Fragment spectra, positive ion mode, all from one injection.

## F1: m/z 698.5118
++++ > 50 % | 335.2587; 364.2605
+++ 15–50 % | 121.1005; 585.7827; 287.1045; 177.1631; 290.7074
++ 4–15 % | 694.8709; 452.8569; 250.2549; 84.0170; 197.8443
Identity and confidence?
Likely formula C39H72NO7P ([M+H]+, ion C39H73NO7P+). Likely class: Glycerophospholipids.
Annotated peaks: 121.1005 C9H13+; 177.1631 C13H21+; 287.1045 C13H20O5P+; 335.2587 C21H35O3+; 364.2605 C18H39NO4P+

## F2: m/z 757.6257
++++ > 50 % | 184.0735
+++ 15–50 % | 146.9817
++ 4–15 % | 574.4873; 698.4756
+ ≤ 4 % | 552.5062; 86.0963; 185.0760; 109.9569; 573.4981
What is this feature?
[M+H]+ of SM 38:2;O2, C43H85N2O6P.
Annotated peaks: 184.0735 C5H15NO4P+

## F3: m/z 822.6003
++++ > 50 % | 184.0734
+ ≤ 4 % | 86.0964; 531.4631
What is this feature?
The ion is C47H85NO8P+. Likely class: Glycerophospholipids.
Annotated peaks: 184.0734 C5H15NO4P+

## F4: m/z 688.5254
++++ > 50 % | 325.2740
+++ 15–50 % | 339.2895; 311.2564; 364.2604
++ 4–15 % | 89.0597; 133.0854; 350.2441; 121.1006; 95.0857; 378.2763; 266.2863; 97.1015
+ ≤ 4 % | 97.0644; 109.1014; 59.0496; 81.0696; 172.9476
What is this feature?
Likely formula C38H74NO7P ([M+H]+, ion C38H75NO7P+). Likely class: Glycerophospholipids.
Annotated peaks: 95.0857 C7H11+; 97.1015 C7H13+; 121.1006 C9H13+; 325.2740 C20H37O3+; 339.2895 C21H39O3+; 364.2604 C18H39NO4P+; 378.2763 C19H41NO4P+

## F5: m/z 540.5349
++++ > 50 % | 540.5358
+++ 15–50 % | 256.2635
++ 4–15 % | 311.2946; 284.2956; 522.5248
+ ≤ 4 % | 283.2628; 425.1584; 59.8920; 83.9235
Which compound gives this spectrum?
The ion is C34H70NO3+.
Annotated peaks: 256.2635 C16H34NO+; 283.2628 C18H35O2+; 284.2956 C18H38NO+; 311.2946 C20H39O2+; 522.5248 C34H68NO2+; 540.5358 C34H70NO3+ (precursor)

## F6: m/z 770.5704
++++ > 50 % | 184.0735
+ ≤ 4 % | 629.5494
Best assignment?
Best ion formula, uncertain: C43H81NO8P+.
Annotated peaks: 184.0735 C5H15NO4P+

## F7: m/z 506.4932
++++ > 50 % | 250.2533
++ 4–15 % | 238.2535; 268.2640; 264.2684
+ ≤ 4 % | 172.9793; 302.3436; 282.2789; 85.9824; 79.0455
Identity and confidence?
Likely formula C33H65NO3 ([M+H-H2O]+, ion C33H64NO2+). Likely class: Sphingolipids.
Annotated peaks: 238.2535 C16H32N+; 250.2533 C17H32N+; 264.2684 C18H34N+; 268.2640 C17H34NO+

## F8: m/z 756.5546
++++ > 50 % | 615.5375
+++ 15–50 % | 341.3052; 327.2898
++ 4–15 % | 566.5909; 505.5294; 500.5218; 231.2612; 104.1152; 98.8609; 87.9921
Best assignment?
Lipid: PE 37:3 (C42H78NO8P, [M+H]+).
Annotated peaks: 327.2898 C20H39O3+; 341.3052 C21H41O3+; 615.5375 C40H71O4+

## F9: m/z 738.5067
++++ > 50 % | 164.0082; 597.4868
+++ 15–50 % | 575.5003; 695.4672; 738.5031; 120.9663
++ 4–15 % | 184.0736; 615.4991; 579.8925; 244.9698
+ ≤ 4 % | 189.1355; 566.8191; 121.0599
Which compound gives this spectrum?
The ion is C39H74NNaO8P+. Likely class: Glycerophospholipids.
Annotated peaks: 164.0082 C2H8NNaO4P+; 575.5003 C35H68NaO4+; 738.5031 C39H74NNaO8P+ (precursor)

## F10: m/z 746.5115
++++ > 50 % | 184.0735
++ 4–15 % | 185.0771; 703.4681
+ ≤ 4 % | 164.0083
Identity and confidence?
The ion is C41H74NNaO7P+. Likely class: Glycerophospholipids. Another ion of the same compound would help confirm this.
Annotated peaks: 703.4681 C39H69NaO7P+

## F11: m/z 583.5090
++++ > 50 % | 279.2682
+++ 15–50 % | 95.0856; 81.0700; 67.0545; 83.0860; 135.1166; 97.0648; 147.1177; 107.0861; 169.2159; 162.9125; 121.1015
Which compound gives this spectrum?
Formula only (level 4): C39H66O3, [M+H]+.
Annotated peaks: 67.0545 C5H7+; 81.0700 C6H9+; 83.0860 C6H11+; 95.0856 C7H11+; 97.0648 C6H9O+; 107.0861 C8H11+; 121.1015 C9H13+; 135.1166 C10H15+; 147.1177 C11H15+; 279.2682 C19H35O+

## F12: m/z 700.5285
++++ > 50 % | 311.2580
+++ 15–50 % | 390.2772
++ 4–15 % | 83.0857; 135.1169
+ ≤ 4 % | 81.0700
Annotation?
The ion is C39H75NO7P+. Likely class: Glycerophospholipids.
Annotated peaks: 83.0857 C6H11+; 135.1169 C10H15+; 311.2580 C19H35O3+; 390.2772 C20H41NO4P+

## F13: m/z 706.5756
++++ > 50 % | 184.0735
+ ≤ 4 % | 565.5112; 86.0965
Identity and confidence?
[M+H]+ of PC O-31:0, C39H80NO7P.
Annotated peaks: 184.0735 C5H15NO4P+

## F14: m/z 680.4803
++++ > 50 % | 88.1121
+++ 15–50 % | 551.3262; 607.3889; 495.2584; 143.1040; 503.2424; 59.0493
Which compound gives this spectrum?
The ion is C42H67NO4P+. Another ion of the same compound would help confirm this.
Annotated peaks: 59.0493 C3H7O+; 607.3889 C38H56O4P+

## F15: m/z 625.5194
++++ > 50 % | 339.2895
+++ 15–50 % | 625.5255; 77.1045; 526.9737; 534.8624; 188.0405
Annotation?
The ion is C39H70NaO4+. Another ion of the same compound would help confirm this.
Annotated peaks: 339.2895 C21H39O3+

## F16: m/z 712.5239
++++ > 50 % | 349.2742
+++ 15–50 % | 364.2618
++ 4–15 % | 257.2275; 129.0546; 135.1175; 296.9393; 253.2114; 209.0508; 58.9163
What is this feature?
The ion is C40H75NO7P+. Likely class: Glycerophospholipids.
Annotated peaks: 129.0546 C6H9O3+; 135.1175 C10H15+; 257.2275 C19H29+; 349.2742 C22H37O3+; 364.2618 C18H39NO4P+

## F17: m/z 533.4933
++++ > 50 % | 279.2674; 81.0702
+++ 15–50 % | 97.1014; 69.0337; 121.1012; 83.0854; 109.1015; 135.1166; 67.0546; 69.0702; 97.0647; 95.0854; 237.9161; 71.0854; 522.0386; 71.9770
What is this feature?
The ion is C35H65O3+.
Annotated peaks: 67.0546 C5H7+; 69.0337 C4H5O+; 69.0702 C5H9+; 71.0854 C5H11+; 81.0702 C6H9+; 83.0854 C6H11+; 95.0854 C7H11+; 97.0647 C6H9O+; 97.1014 C7H13+; 109.1015 C8H13+; 121.1012 C9H13+; 135.1166 C10H15+; 279.2674 C19H35O+

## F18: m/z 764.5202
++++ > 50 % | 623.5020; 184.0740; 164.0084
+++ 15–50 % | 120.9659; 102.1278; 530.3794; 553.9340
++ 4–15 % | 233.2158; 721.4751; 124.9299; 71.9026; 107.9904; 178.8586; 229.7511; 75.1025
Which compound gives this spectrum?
The ion is C41H76NNaO8P+. Likely class: Glycerophospholipids.
Annotated peaks: 102.1278 C6H16N+; 164.0084 C2H8NNaO4P+

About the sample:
Species: Homo sapiens
MS platform: Thermo Q Exactive Orbitrap
Material: prostate cancer cells
Strain: 22Rv1
Extract: butanol-methanol 1:1
Genotype: wild type control
Run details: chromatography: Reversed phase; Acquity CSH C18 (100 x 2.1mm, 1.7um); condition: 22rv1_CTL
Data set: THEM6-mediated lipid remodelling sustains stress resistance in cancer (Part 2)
